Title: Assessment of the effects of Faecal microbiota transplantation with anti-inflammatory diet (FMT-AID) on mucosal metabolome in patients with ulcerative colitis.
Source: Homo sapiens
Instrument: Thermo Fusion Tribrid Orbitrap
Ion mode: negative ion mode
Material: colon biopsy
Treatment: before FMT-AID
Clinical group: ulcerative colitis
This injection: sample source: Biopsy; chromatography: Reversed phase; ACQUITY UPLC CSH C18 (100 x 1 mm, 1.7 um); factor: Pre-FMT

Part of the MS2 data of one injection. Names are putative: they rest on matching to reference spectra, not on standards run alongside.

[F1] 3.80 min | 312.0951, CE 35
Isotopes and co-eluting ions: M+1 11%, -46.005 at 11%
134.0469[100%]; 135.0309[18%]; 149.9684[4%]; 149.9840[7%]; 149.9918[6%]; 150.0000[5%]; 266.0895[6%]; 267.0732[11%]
Composition C11H14N5O6-; not identified further. Likely class: Purine nucleosides. Estimated probability 1.00.

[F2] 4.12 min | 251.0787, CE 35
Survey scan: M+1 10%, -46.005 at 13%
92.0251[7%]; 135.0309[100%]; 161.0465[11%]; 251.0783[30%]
C10H12N4O4, seen as [M-H]-. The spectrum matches Deoxyinosine, O=c1[nH]cnc2c1ncn2C1CC(O)C(CO)O1 (MSI level 2). Belongs to Nucleosides, nucleotides, and analogues > Purine nucleosides.

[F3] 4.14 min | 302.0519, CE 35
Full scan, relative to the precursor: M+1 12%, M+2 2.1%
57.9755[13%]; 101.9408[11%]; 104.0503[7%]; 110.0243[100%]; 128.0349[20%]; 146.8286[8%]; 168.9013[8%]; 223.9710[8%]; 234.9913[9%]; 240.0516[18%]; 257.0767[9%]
Ion C11H12NO9-, likely [M-H]- of C11H13NO9; structure open. Likely class: Carboxylic acids and derivatives. Estimated probability 0.93.
Ranked candidates for C11H13NO9 [M-H]-: O=C(O)CCC(C(=O)O)N1C(=O)CC(O)(CC(=O)O)C1=O: 12%; O=C(O)C=C(CC(=O)NC(CCC(=O)O)C(=O)O)C(=O)O (in silico): 11%; something else: 77%

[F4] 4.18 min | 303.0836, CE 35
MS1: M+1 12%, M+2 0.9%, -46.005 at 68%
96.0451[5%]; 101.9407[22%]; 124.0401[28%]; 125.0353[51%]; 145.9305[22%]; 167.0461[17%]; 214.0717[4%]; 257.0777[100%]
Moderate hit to 5-Methyluridine, Cc1cn(C2OC(CO)C(O)C2O)c(=O)[nH]c1=O; C10H14N2O6 as [M+HCOO]-. The formula is firmer than the structure. (Nucleosides, nucleotides, and analogues > Pyrimidine nucleosides)

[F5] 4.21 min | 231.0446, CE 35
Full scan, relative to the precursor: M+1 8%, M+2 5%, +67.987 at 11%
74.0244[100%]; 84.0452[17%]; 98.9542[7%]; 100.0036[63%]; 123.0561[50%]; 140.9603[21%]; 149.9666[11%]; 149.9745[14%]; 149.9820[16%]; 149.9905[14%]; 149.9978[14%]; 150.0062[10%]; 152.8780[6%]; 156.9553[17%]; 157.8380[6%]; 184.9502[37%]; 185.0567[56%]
Ion C8H11N2O4S-, likely [M-H]- of C8H12N2O4S; structure open. Likely class: Carboxylic acids and derivatives. Estimated probability 0.93.
Ranked candidates for C8H12N2O4S [M-H]-: 2-[(3-acetyl-1,3-thiazolidine-4-carbonyl)amino]acetic acid, CC(=O)N1CSCC1C(=O)NCC(=O)O: 47%; O=C(O)CNC(=O)CC(=O)C1CSCN1 (in silico): 5%; something else: 48%

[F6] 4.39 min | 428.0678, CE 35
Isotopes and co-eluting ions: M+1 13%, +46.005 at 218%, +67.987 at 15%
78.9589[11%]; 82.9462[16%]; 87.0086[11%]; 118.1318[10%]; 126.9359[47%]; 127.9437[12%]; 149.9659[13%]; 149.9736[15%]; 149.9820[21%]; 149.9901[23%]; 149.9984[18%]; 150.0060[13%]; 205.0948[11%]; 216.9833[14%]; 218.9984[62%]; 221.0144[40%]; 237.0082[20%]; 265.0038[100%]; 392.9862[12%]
No confident match or formula.

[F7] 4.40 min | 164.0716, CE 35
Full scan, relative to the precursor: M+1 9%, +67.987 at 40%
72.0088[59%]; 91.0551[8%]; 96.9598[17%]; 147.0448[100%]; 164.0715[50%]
Composition C9H10NO2-; not identified further. Likely class: Carboxylic acids and derivatives. Estimated probability 1.00.

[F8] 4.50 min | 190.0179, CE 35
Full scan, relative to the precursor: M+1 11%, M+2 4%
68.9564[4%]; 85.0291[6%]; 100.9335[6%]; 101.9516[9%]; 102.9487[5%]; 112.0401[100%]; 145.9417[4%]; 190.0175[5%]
Ion C6H8NO4S-, likely [M-H]- of C6H9NO4S; structure open. Estimated probability 0.95.
Ranked candidates for C6H9NO4S [M-H]-: 2-methyl-1,3-thiazolidine-2,4-dicarboxylic acid, CC1(C(=O)O)NC(C(=O)O)CS1: 14%; 2-(2-oxopropanoylamino)-3-sulfanylpropanoic acid, CC(=O)C(=O)NC(CS)C(=O)O (in silico): 4%; something else: 82%

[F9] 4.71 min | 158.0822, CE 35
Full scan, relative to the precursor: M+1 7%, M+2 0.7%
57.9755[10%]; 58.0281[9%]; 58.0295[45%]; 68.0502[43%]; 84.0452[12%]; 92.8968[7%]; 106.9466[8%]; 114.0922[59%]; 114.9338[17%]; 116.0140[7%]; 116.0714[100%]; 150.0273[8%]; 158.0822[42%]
Composition C7H12NO3-; not identified further. Estimated probability 1.00.

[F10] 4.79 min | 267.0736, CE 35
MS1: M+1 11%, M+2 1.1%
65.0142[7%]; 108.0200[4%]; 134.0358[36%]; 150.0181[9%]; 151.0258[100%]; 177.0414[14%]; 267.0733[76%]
Ion C10H11N4O5-, likely [M-H]- of C10H12N4O5; structure open. Likely class: Purine nucleosides. Estimated probability 1.00.
Ranked candidates for C10H12N4O5 [M-H]-: O=c1[nH]c2cn(C3CC(O)C(CO)O3)c(=O)nc2[nH]1: 13%; O=c1[nH]c(=O)c2ncn(C3CC(O)C(CO)O3)c2[nH]1: 9%; O=c1ncc2[nH]c(=O)n(C3CC(O)C(CO)O3)c2[nH]1: 8%; O=c1[nH]c(=O)n(C2CC(O)C(CO)O2)c2nc[nH]c12: 8%; O=c1[nH]c2ncn(C3CC(O)C(CO)O3)c(=O)c2[nH]1: 8%; something else: 54%

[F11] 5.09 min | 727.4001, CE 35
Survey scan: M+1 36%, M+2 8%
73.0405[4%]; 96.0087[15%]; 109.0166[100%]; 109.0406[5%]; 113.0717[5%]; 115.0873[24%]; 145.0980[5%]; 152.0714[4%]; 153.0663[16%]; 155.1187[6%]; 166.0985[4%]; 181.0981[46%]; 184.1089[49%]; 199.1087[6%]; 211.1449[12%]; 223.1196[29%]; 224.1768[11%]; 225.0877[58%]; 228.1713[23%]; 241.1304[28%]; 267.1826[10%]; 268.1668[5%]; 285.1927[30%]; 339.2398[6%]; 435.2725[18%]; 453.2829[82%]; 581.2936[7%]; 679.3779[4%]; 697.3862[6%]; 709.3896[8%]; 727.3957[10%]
Ion C32H55N8O11-, likely [M-H]- of C32H56N8O11; structure open. Likely class: Polypeptides. Estimated probability 0.96.
Ranked candidates for C32H56N8O11 [M-H]-: CC(C)CC(NC(=O)C(N)C(C)C)C(=O)NC(CO)C(=O)N1CCCC1C(=O)NC(C)C(=O)NC(CC(=O)O)C(=O)NC(CCCCN)C(=O)O: 11%; something else: 89%

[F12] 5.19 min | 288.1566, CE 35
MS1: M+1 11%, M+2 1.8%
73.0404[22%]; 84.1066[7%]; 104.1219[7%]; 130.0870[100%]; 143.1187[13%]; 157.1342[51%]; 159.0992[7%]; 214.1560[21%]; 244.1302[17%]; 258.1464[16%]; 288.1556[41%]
Ion C12H22N3O5-, likely [M-H]- of C12H23N3O5; structure open. Estimated probability 0.99.
Ranked candidates for C12H23N3O5 [M-H]-: Ser-Ala-Ile, CCC(C)C(NC(=O)C(C)NC(=O)C(N)CO)C(=O)O: 13%; Ser-Ala-Leu, CC(C)CC(NC(=O)C(C)NC(=O)C(N)CO)C(=O)O: 10%; something else: 77%

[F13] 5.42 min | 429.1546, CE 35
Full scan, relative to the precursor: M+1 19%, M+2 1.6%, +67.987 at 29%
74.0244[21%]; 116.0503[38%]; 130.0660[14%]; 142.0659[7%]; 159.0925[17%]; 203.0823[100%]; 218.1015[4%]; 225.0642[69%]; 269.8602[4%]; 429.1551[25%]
Composition C22H22N4NaO4-; not identified further. This ion alone may not settle the call. Estimated probability 0.97.

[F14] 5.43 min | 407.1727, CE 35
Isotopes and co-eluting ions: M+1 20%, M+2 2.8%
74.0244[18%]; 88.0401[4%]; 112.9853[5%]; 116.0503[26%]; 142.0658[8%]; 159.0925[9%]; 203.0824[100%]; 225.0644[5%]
Composition C22H23N4O4-; not identified further. Estimated probability 0.99.

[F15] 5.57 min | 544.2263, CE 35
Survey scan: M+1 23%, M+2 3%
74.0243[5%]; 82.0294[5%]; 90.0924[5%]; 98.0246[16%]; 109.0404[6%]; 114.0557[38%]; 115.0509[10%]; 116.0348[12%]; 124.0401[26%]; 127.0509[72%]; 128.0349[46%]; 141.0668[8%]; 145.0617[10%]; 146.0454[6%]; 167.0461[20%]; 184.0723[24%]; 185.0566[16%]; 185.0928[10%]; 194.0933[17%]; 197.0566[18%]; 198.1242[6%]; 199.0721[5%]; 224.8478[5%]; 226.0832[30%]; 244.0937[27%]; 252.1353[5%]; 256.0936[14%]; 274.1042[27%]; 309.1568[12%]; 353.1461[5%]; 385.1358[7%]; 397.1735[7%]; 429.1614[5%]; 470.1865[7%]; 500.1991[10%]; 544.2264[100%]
Composition C22H34N5O11-; not identified further. Likely class: Polypeptides. Estimated probability 0.99.

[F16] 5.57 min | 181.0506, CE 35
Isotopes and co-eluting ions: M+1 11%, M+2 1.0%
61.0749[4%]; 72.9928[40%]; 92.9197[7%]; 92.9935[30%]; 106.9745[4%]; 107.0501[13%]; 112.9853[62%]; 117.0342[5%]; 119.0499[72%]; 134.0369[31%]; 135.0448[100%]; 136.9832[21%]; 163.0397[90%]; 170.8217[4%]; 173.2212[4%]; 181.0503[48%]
Composition C9H9O4-; not identified further. Likely class: Phenylpropanoic acids. Estimated probability 1.00.

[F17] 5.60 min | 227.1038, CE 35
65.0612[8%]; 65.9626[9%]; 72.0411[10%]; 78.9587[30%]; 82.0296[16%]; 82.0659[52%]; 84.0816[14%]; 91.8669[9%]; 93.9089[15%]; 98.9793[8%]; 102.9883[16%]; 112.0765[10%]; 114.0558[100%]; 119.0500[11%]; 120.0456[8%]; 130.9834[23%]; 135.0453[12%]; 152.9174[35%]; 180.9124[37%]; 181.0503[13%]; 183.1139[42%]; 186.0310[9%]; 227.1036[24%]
Ion C10H15N2O4-, likely [M-H]- of C10H16N2O4; structure open. Estimated probability 0.96.
Ranked candidates for C10H16N2O4 [M-H]-: Hydroxyprolyl-Proline, O=C(O)C1CCCN1C(=O)C1CC(O)CN1: 12%; something else: 88%

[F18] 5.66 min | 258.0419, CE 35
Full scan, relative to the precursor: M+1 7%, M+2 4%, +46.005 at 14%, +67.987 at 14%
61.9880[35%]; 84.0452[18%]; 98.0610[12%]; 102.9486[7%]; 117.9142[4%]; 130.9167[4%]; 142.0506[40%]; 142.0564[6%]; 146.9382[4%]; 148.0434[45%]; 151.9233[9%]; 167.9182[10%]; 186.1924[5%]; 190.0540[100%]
Composition C8H13NNaO5S-; not identified further. Likely class: Carboxylic acids and derivatives. This ion alone may not settle the call. Estimated probability 0.98.
